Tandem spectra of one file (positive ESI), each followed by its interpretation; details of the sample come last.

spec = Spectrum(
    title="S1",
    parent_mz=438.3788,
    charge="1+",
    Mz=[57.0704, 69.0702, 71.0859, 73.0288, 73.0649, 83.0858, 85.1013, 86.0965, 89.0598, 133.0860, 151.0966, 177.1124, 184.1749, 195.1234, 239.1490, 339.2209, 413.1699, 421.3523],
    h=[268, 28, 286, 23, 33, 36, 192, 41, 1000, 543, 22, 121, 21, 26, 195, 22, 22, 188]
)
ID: Likely formula C23H48O6 ([M+NH4]+, ion C23H52NO6+). Likely class: Organooxygen compounds. Confidence 0.98. Retention 14.6 min.
Peak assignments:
57.0704 C4H9+
71.0859 C5H11+
85.1013 C6H13+
239.1490 C10H23O6+ loss of C13H29N
421.3523 C23H49O6+ loss of NH3
Ranked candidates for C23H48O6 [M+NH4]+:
2-[2-[2-[2-(2-tridecoxyethoxy)ethoxy]ethoxy]ethoxy]ethanol, CCCCCCCCCCCCCOCCOCCOCCOCCOCCO (0.30)
something else (0.70)

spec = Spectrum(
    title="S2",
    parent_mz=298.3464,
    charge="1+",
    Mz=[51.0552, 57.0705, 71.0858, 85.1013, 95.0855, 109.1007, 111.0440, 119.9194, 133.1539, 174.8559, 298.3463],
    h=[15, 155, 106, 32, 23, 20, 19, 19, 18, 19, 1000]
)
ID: The ion is C20H44N+. Likely class: Organonitrogen compounds. Confidence 1.00. Retention 14.7 min.
Peak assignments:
57.0705 C4H9+
71.0858 C5H11+
85.1013 C6H13+
298.3463 C20H44N+ precursor

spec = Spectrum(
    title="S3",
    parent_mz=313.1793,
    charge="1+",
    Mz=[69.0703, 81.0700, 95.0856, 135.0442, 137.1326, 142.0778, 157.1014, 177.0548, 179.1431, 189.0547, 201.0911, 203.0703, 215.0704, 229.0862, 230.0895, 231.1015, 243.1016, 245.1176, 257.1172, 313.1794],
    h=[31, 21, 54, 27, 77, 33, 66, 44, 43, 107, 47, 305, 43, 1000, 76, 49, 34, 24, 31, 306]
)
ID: Likely formula C20H24O3 ([M+H]+, ion C20H25O3+). Confidence 0.96. Retention 14.7 min.
Peak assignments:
95.0856 C7H11+
137.1326 C10H17+ loss of C10H8O3
157.1014 C12H13+ loss of C8H12O3
177.0548 C10H9O3+ loss of C10H16
179.1431 C12H19O+ loss of C8H6O2
189.0547 C11H9O3+ loss of C9H16
201.0911 C13H13O2+ loss of C7H12O
203.0703 C12H11O3+ loss of C8H14
215.0704 C13H11O3+ loss of C7H14
229.0862 C14H13O3+ loss of C6H12
231.1015 C14H15O3+ loss of C6H10
313.1794 C20H25O3+ precursor
Ranked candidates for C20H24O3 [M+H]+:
CC(C)=CCCC1(C)c2c(c3c(C)cccc3oc2=O)OC1C (0.27)
C=CC1(C)CC(CC(C)C)Oc2c1c(=O)oc1cccc(C)c21 (in silico) (0.03)
something else (0.70)

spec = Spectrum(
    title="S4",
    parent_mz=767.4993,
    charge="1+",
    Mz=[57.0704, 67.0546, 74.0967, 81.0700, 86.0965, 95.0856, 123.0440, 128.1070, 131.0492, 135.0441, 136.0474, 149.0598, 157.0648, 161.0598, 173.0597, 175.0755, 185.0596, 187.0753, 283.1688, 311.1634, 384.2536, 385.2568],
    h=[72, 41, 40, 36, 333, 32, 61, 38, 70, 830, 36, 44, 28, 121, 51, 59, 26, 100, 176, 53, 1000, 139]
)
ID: The ion is C48H67N2O6+. Likely class: Benzodioxoles. Confidence 0.99. Retention 14.8 min.
Peak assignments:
57.0704 C4H9+
67.0546 C5H7+
74.0967 C4H12N+
86.0965 C5H12N+
123.0440 C7H7O2+
131.0492 C9H7O+
135.0441 C8H7O2+
149.0598 C9H9O2+
161.0598 C10H9O2+
173.0597 C11H9O2+
175.0755 C11H11O2+
187.0753 C12H11O2+
283.1688 C19H23O2+
311.1634 C20H23O3+
384.2536 C24H34NO3+

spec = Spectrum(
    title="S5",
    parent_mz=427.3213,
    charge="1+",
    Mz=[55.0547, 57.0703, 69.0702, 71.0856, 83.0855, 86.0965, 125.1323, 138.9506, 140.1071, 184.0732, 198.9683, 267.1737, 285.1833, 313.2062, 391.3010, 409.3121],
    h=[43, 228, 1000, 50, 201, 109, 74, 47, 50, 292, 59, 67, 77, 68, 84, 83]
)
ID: Formula only (level 4): ion C28H43O3+; adduct uncertain. Retention 14.8 min.
Peak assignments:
55.0547 C4H7+
57.0703 C4H9+
69.0702 C5H9+
71.0856 C5H11+
83.0855 C6H11+
125.1323 C9H17+
267.1737 C19H23O+ loss of C9H20O2
391.3010 C28H39O+ loss of 2 H2O
409.3121 C28H41O2+ loss of H2O

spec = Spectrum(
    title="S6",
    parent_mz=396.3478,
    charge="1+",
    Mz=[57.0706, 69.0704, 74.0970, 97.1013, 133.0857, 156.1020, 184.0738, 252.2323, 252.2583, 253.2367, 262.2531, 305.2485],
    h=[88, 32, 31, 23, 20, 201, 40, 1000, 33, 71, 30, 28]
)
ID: The ion is C24H46NO3+. Confidence 0.94. Retention 14.9 min.
Peak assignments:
57.0706 C4H9+
156.1020 C8H14NO2+
252.2323 C16H30NO+ loss of C8H16O2

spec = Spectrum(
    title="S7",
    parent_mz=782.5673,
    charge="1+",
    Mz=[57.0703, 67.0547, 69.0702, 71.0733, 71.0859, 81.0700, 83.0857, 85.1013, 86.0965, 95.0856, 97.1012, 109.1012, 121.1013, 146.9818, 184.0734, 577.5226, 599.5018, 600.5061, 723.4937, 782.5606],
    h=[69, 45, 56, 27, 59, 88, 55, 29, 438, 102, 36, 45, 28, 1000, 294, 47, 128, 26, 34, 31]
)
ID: [M+Na]+ of PC 34:1, C42H82NO8P. Confidence 0.93. Retention 14.9 min.
Peak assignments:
57.0703 C4H9+
67.0547 C5H7+
69.0702 C5H9+
71.0859 C5H11+
81.0700 C6H9+
83.0857 C6H11+
86.0965 C5H12N+
95.0856 C7H11+
109.1012 C8H13+
146.9818 C2H5NaO4P+
782.5606 C42H82NNaO8P+ precursor

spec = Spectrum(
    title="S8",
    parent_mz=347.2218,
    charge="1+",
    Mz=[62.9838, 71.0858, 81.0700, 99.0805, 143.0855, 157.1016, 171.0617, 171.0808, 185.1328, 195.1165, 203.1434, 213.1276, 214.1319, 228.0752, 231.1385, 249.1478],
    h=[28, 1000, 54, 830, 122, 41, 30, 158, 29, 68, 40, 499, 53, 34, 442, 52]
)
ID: The ion is C21H31O4+. Confidence 1.00. Retention 14.9 min.
Peak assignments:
71.0858 C5H11+
81.0700 C6H9+
99.0805 C6H11O+
143.0855 C11H11+
157.1016 C12H13+ loss of C9H18O4
171.0808 C12H11O+ loss of C9H20O3
203.1434 C14H19O+ loss of C7H12O3
213.1276 C15H17O+ loss of C6H14O3
231.1385 C15H19O2+ loss of C6H12O2
249.1478 C15H21O3+ loss of C6H10O

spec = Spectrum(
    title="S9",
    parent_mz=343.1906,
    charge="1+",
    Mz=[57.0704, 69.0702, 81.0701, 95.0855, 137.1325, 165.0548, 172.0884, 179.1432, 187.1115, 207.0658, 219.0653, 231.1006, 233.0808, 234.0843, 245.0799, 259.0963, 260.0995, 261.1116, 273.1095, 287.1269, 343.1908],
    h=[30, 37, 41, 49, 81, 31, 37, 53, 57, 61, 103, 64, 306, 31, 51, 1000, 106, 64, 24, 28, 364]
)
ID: Likely formula C21H26O4 ([M+H]+, ion C21H27O4+). Confidence 0.96. Retention 14.9 min.
Peak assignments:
81.0701 C6H9+
95.0855 C7H11+
137.1325 C10H17+
179.1432 C12H19O+ loss of C9H8O3
187.1115 C13H15O+ loss of C8H12O3
207.0658 C11H11O4+ loss of C10H16
219.0653 C12H11O4+ loss of C9H16
233.0808 C13H13O4+ loss of C8H14
259.0963 C15H15O4+ loss of C6H12
261.1116 C15H17O4+ loss of C6H10
343.1908 C21H27O4+ precursor
Ranked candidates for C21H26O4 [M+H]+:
COc1cc(C)c2c3c(c(=O)oc2c1)C(C)(CCC=C(C)C)C(C)O3 (in silico) (0.18)
C=CC(C)(CCC=C(C)C)c1c(OC)cc(OC)c2ccc(=O)oc12 (in silico) (0.03)
something else (0.79)

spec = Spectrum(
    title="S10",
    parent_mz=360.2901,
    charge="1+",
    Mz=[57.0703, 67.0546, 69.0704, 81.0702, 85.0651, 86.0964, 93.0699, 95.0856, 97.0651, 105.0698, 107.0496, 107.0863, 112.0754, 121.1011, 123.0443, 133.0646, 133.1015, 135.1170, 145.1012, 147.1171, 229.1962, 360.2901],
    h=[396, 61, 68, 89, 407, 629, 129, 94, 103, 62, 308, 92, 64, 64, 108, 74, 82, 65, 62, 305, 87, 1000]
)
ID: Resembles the [M+H-H2O]+ spectrum of FA 20:3;O2 amide of piperidine (m/z 388.3210); the precursor differs by -C2H4. That gives C23H38NO2+. Treat the relationship as a lead only. Retention 14.9 min.
Peak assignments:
57.0703 C4H9+
67.0546 C5H7+
69.0704 C5H9+
81.0702 C6H9+
85.0651 C5H9O+
86.0964 C5H12N+
93.0699 C7H9+
95.0856 C7H11+
97.0651 C6H9O+
105.0698 C8H9+
107.0496 C7H7O+
107.0863 C8H11+
112.0754 C6H10NO+
121.1011 C9H13+
133.0646 C9H9O+
133.1015 C10H13+
135.1170 C10H15+
145.1012 C11H13+
147.1171 C11H15+
360.2901 C23H38NO2+ precursor

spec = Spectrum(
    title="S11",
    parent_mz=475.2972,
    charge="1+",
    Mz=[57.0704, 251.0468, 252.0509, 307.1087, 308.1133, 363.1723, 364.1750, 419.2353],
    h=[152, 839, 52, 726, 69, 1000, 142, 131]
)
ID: Likely formula C28H43O4P ([M+H]+, ion C28H44O4P+). Likely class: Organic phosphoric acids and derivatives. Confidence 0.90. Retention 14.9 min.
Peak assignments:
57.0704 C4H9+
251.0468 C12H12O4P+
307.1087 C16H20O4P+ loss of C12H24
363.1723 C20H28O4P+ loss of C8H16
419.2353 C24H36O4P+ loss of C4H8
Ranked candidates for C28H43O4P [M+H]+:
bis(2,4-ditert-butylphenyl) hydrogen phosphate, CC(C)(C)c1ccc(OP(=O)(O)Oc2ccc(C(C)(C)C)cc2C(C)(C)C)c(C(C)(C)C)c1 (0.30)
bis(2,6-ditert-butylphenyl) hydrogen phosphate, CC(C)(C)c1cccc(C(C)(C)C)c1OP(=O)(O)Oc1c(C(C)(C)C)cccc1C(C)(C)C (0.07)
CC(C)(C)CC(C)(C)c1ccc(OP(=O)(O)Oc2ccc(C(C)(C)CC(C)(C)C)cc2)cc1 (0.04)
bis(3,5-ditert-butylphenyl) hydrogen phosphate, CC(C)(C)c1cc(OP(=O)(O)Oc2cc(C(C)(C)C)cc(C(C)(C)C)c2)cc(C(C)(C)C)c1 (0.03)
something else (0.56)

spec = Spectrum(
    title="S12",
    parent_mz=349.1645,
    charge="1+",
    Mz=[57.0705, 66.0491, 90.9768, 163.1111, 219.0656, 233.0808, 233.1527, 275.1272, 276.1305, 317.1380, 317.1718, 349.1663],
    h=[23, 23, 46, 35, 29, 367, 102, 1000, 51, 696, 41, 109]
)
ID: The ion is C19H25O6+. Possibly formed in the source. Confidence 0.99. Retention 15.0 min.
Peak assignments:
233.0808 C13H13O4+ loss of C6H12O2
233.1527 C15H21O2+ loss of C4H4O4
275.1272 C16H19O4+ loss of C3H6O2
317.1380 C18H21O5+ loss of CH4O
349.1663 C19H25O6+ precursor

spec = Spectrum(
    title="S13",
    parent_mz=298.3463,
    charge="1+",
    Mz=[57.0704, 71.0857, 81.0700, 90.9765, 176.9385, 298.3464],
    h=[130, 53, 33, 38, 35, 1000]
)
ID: The ion is C20H44N+. Likely class: Organonitrogen compounds. Confidence 1.00. Retention 15.1 min.
Peak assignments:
57.0704 C4H9+
71.0857 C5H11+
298.3464 C20H44N+ precursor

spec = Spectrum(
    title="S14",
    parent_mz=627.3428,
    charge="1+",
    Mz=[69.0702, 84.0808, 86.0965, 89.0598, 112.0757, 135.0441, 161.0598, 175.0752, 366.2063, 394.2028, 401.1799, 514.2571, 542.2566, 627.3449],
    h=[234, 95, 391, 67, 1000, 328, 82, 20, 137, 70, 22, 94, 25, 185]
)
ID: Likely formula C38H46N2O6 ([M+H]+, ion C38H47N2O6+). Likely class: Benzodioxoles. Confidence 0.92. Retention 15.1 min.
Peak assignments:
69.0702 C5H9+
84.0808 C5H10N+
86.0965 C5H12N+
112.0757 C6H10NO+
135.0441 C8H7O2+
161.0598 C10H9O2+
366.2063 C23H28NO3+
394.2028 C24H28NO4+
514.2571 C32H36NO5+ loss of C6H11NO
627.3449 C38H47N2O6+ precursor
Ranked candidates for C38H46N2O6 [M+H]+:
O=C(C=CC1C(CCCCC=Cc2ccc3c(c2)OCO3)C(C(=O)N2CCCCC2)C1c1ccc2c(c1)OCO2)N1CCCCC1 (0.30)
O=C(C=CC1C(CCCCC=Cc2cccc3c2OCO3)C(C(=O)N2CCCCC2)C1c1cccc2c1OCO2)N1CCCCC1 (0.05)
something else (0.65)

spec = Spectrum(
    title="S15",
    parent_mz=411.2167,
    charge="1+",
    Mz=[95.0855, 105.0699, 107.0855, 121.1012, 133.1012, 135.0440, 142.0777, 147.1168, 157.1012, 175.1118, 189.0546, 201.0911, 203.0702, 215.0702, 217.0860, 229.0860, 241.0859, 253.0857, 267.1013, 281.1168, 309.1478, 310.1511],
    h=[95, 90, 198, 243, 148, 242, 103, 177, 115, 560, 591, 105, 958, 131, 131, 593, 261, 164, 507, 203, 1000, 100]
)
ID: Best ion formula, uncertain: C25H31O5+. Confidence 0.89. Retention 15.1 min.
Peak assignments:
95.0855 C7H11+
105.0699 C8H9+
107.0855 C8H11+
121.1012 C9H13+
133.1012 C10H13+
135.0440 C8H7O2+
142.0777 C11H10+•
147.1168 C11H15+
157.1012 C12H13+
175.1118 C12H15O+
189.0546 C11H9O3+
201.0911 C13H13O2+
203.0702 C12H11O3+
215.0702 C13H11O3+ loss of C12H20O2
217.0860 C13H13O3+ loss of C12H18O2
229.0860 C14H13O3+ loss of C11H18O2
241.0859 C15H13O3+ loss of C10H18O2
253.0857 C16H13O3+ loss of C9H18O2
267.1013 C17H15O3+ loss of C8H16O2
281.1168 C18H17O3+ loss of C7H14O2
309.1478 C20H21O3+ loss of C5H10O2

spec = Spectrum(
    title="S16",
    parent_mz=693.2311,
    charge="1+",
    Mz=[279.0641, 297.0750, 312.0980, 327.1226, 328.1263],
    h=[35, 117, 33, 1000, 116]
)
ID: Not annotated. Retention 15.2 min.

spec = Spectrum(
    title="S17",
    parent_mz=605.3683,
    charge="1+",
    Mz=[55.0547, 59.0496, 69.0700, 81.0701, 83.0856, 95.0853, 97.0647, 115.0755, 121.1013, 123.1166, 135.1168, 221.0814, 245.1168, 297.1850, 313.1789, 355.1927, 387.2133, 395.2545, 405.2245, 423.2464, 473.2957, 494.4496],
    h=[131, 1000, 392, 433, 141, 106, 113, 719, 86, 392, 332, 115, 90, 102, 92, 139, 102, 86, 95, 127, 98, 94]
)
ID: The ion is C34H53O9+. Confidence 0.95. Retention 15.2 min.
Peak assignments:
55.0547 C4H7+
59.0496 C3H7O+
69.0700 C5H9+
81.0701 C6H9+
83.0856 C6H11+
95.0853 C7H11+
97.0647 C6H9O+
115.0755 C6H11O2+
121.1013 C9H13+
123.1166 C9H15+
135.1168 C10H15+
221.0814 C12H13O4+
245.1168 C15H17O3+
297.1850 C20H25O2+
313.1789 C20H25O3+

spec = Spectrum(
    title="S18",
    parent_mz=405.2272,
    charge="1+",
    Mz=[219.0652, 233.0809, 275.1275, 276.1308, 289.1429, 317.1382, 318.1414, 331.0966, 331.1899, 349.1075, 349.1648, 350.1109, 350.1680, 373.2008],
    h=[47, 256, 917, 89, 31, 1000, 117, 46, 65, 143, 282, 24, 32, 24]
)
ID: Likely formula C23H32O6 ([M+H]+, ion C23H33O6+). Likely class: Benzopyrans. Confidence 0.99. Retention 15.2 min.
Peak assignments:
219.0652 C12H11O4+ loss of C11H22O2
233.0809 C13H13O4+ loss of C10H20O2
275.1275 C16H19O4+ loss of C7H14O2
317.1382 C18H21O5+ loss of C5H12O
331.1899 C20H27O4+ loss of C3H6O2
349.1648 C19H25O6+ loss of C4H8
Ranked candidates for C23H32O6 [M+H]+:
CCCC(CC(=O)OC)c1c(O)c(CC=C(C)C)c(O)c2c1OC(C)C(C)C2=O (0.16)
CCCC(CC(=O)OC)c1c2c(c(O)c3c1OC(C)C(C)C3=O)CCC(C)(C)O2 (0.08)
something else (0.76)

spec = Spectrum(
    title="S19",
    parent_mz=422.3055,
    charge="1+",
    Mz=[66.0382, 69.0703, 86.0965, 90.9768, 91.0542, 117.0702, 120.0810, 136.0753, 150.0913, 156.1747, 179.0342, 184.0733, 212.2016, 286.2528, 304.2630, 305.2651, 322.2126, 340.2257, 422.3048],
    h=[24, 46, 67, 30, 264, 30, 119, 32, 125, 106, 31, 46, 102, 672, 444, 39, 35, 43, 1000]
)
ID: The ion is C28H40NO2+. Confidence 0.92. Retention 15.2 min.
Peak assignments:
69.0703 C5H9+
86.0965 C5H12N+
91.0542 C7H7+
117.0702 C9H9+
120.0810 C8H10N+
136.0753 C8H10NO+
150.0913 C9H12NO+
156.1747 C10H22N+
212.2016 C13H26NO+
286.2528 C20H32N+ loss of C8H8O2
304.2630 C20H34NO+ loss of C8H6O
422.3048 C28H40NO2+ precursor

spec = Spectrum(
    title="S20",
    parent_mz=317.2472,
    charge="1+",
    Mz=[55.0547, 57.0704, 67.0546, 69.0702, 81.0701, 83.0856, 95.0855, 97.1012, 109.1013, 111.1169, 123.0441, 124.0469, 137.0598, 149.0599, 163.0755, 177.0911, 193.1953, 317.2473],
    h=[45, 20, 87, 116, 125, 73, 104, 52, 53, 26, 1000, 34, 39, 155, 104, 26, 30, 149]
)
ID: The ion is C21H33O2+. Confidence 1.00. Retention 15.3 min.
Peak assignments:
55.0547 C4H7+
67.0546 C5H7+
69.0702 C5H9+
81.0701 C6H9+
83.0856 C6H11+
95.0855 C7H11+
97.1012 C7H13+
109.1013 C8H13+
123.0441 C7H7O2+ loss of C14H26
149.0599 C9H9O2+ loss of C12H24
163.0755 C10H11O2+ loss of C11H22
317.2473 C21H33O2+ precursor

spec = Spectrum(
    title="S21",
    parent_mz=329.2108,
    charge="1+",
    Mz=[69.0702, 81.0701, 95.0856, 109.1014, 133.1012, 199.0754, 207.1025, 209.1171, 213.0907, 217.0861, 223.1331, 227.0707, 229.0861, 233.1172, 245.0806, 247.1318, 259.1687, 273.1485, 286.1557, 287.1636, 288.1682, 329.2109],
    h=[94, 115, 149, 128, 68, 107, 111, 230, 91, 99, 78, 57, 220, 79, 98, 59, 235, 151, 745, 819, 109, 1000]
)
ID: The ion is C21H29O3+. Confidence 0.99. Retention 15.4 min.
Peak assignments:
69.0702 C5H9+
81.0701 C6H9+
95.0856 C7H11+
109.1014 C8H13+
133.1012 C10H13+ loss of C11H16O3
199.0754 C13H11O2+ loss of C8H18O
207.1025 C12H15O3+ loss of C9H14
209.1171 C12H17O3+ loss of C9H12
213.0907 C14H13O2+ loss of C7H16O
217.0861 C13H13O3+ loss of C8H16
223.1331 C13H19O3+ loss of C8H10
229.0861 C14H13O3+ loss of C7H16
233.1172 C14H17O3+ loss of C7H12
259.1687 C17H23O2+ loss of C4H6O
273.1485 C17H21O3+ loss of C4H8
286.1557 C18H22O3+•
287.1636 C18H23O3+ loss of C3H6
329.2109 C21H29O3+ precursor

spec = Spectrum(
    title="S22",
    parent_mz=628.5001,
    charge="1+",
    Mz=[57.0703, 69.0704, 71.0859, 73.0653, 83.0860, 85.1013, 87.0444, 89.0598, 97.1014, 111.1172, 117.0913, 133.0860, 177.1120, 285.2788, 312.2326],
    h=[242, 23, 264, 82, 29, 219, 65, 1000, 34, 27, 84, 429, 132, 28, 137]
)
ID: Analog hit: Polidocanol | CCCCCCCCCCCCOCCOCCOCCOCCOCCOCCOCCOCCOCCO | [M+NH4]+ | delta +28.0313 | +C2H4. That gives C32H66O10 ([M+NH4]+). Reads as C2H4 more (chain two carbons longer, or two methyls). Treat the relationship as a lead only. Retention 15.4 min.
Peak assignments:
57.0703 C4H9+
69.0704 C5H9+
71.0859 C5H11+
73.0653 C4H9O+
83.0860 C6H11+
85.1013 C6H13+
87.0444 C4H7O2+
89.0598 C4H9O2+
97.1014 C7H13+
111.1172 C8H15+
117.0913 C6H13O2+
133.0860 C6H13O3+
177.1120 C8H17O4+
285.2788 C18H37O2+

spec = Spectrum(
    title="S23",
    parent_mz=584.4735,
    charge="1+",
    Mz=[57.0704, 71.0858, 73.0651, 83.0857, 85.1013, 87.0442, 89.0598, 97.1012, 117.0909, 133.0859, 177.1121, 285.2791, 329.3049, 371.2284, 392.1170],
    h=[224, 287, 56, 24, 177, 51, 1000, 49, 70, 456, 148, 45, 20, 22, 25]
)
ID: Level 3: related to the [M+NH4]+ ion of Polidocanol, CCCCCCCCCCCCOCCOCCOCCOCCOCCOCCOCCOCCOCCO, with -O (-15.9949 Da). Formula C30H62O9, [M+NH4]+. Most simply one oxygen fewer (a deoxy form), position undetermined. The formula is firmer than the structure. Retention 15.5 min.
Peak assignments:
57.0704 C4H9+
71.0858 C5H11+
73.0651 C4H9O+
83.0857 C6H11+
85.1013 C6H13+
87.0442 C4H7O2+
89.0598 C4H9O2+
97.1012 C7H13+
117.0909 C6H13O2+
133.0859 C6H13O3+
177.1121 C8H17O4+
285.2791 C18H37O2+

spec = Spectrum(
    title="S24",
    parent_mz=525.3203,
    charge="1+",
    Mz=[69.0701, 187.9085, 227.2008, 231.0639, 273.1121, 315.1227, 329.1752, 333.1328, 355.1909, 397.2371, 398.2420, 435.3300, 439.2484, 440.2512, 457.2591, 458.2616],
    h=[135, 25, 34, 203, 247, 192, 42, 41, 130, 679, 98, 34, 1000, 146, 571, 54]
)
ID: Likely formula C32H44O6 ([M+H]+, ion C32H45O6+). Confidence 0.98. Retention 15.5 min.
Peak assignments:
69.0701 C5H9+
273.1121 C16H17O4+
315.1227 C18H19O5+
329.1752 C20H25O4+ loss of C12H20O2
333.1328 C18H21O6+ loss of C14H24
355.1909 C22H27O4+ loss of C10H18O2
397.2371 C25H33O4+ loss of C7H12O2
439.2484 C27H35O5+ loss of C5H10O
457.2591 C27H37O6+ loss of C5H8

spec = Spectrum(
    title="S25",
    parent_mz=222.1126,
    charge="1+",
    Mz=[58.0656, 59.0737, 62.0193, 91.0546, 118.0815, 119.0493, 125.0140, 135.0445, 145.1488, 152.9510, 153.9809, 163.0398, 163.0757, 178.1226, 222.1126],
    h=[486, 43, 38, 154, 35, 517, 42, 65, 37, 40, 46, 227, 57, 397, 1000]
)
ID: The ion is C12H16NO3+. Confidence 1.00. Retention 15.5 min.
Peak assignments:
58.0656 C3H8N+ loss of C9H8O3
91.0546 C7H7+ loss of C5H9NO3
119.0493 C8H7O+ loss of C4H9NO2
135.0445 C8H7O2+ loss of C4H9NO
163.0398 C9H7O3+ loss of C3H9N
163.0757 C10H11O2+ loss of C2H5NO
178.1226 C11H16NO+ loss of CO2
222.1126 C12H16NO3+ precursor
Ranked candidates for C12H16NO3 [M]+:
C[N+](C)(C)CC(=O)c1ccc(C(=O)O)cc1 (in silico) (0.09)
C[N+](C)(C)C(C(=O)O)C(=O)c1ccccc1 (in silico) (0.07)
something else (0.84)

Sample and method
Acquired on: Q-Exactive plus
Study design: Standard mixtures (NIH and NIST sets) were measured at several concentrations with different Q-Exactive LC-MS settings to develop the MassFuser tool. Blanks and a QC mix are included.
Material: NIH standard mixture
Dose: concentration level 1
Method: MS1 resolution 35K, TOP4
Run type: standard
Dataset: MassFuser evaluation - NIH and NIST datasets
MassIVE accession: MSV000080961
